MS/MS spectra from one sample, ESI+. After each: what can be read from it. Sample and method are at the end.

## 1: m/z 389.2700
81.0701 ... 456 <C6H9+>
95.0856 ... 494 <C7H11+>
107.0856 ... 368 <C8H11+>
109.1012 ... 339 <C8H13+>
133.1011 ... 432 <C10H13+>
147.1168 ... 339 <C11H15+>
335.2367 ... 485 <C24H31O+>
353.2478 ... 999 <C24H33O2+>
371.2585 ... 916 <C24H35O3+>
389.2705 ... 818 <precursor>
-> Ion formula C24H37O4+; adduct and structure open. Class: Steroids and steroid derivatives. It comes off at 261 s.
Candidates, with the chance of each: 30% CC(CCC(=O)O)C1CCC2C3C(=O)C(O)C4CC(O)CCC4(C)C3CCC12C as [M+H-H2O]+ | 7% 9(11),(5beta)-Cholenic acid-3alpha-ol-12-one, CC(CCC(=O)O)C1CCC2C3CCC4CC(O)CCC4(C)C3=CC(=O)C12C as [M+H]+ | 5% 3beta-Hydroxy-11-oxo-5beta-chol-8-en-24-oic Acid, CC(CCC(=O)O)C1CCC2C3=C(C(=O)CC21C)C1(C)CCC(O)CC1CC3 as [M+H]+ | 4% 3,6-Diketocholanic acid, CC(CCC(=O)O)C1CCC2C3CC(=O)C4CC(=O)CCC4(C)C3CCC12C as [M+H]+ | 54% other

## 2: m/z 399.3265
81.0700 ... 403 <C6H9+>
95.0855 ... 273 <C7H11+>
107.0855 ... 252 <C8H11+>
109.1012 ... 438 <C8H13+>
133.1011 ... 233 <C10H13+>
145.1011 ... 350 <C11H13+>
147.1168 ... 211 <C11H15+>
159.1168 ... 290 <C12H15+>
381.3152 ... 999 <C27H41O+>
399.3258 ... 378 <precursor>
-> Ion formula C27H43O2+; adduct and structure open. Class: Steroids and steroid derivatives. It comes off at 261 s.

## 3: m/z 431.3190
81.0700 ... 166 <C6H9+>
95.0855 ... 224 <C7H11+>
107.0855 ... 173 <C8H11+>
133.1012 ... 145 <C10H13+>
145.1012 ... 221 <C11H13+>
159.1168 ... 214 <C12H15+>
213.1637 ... 162 <C16H21+>
227.1794 ... 145 <C17H23+>
253.1953 ... 156 <C19H25+>
413.3056 ... 999 <C27H41O3+>
-> Ion formula C27H43O4+; adduct and structure open. Class: Steroids and steroid derivatives. It comes off at 261 s.

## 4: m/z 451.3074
81.0700 ... 999 <C6H9+>
85.0649 ... 527 <C5H9O+>
93.0699 ... 617 <C7H9+>
95.0855 ... 866 <C7H11+>
99.0804 ... 541 <C6H11O+>
107.0855 ... 596 <C8H11+>
109.1012 ... 548 <C8H13+>
133.1011 ... 716 <C10H13+>
207.0916 ... 926
414.3019 ... 714
-> Ion formula C26H43O6+; adduct and structure open. It comes off at 262 s.

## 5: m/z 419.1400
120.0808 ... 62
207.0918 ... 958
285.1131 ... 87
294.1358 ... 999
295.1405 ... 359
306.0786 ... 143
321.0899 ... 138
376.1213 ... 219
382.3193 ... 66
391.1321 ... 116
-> No annotation. It comes off at 264 s.

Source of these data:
Organism or sample type: Homo sapiens
MS platform: Q Exactive
Study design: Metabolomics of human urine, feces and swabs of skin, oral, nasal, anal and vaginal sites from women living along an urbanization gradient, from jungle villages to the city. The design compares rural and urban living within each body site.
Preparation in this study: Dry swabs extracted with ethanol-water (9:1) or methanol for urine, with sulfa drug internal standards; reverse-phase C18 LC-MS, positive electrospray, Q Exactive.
This injection: clinical group: healthy; extract: ethanol-water (9:1); material: feces; method: C18 positive ESI, Q Exactive
Data set: Amerindians UrbanizationGradient
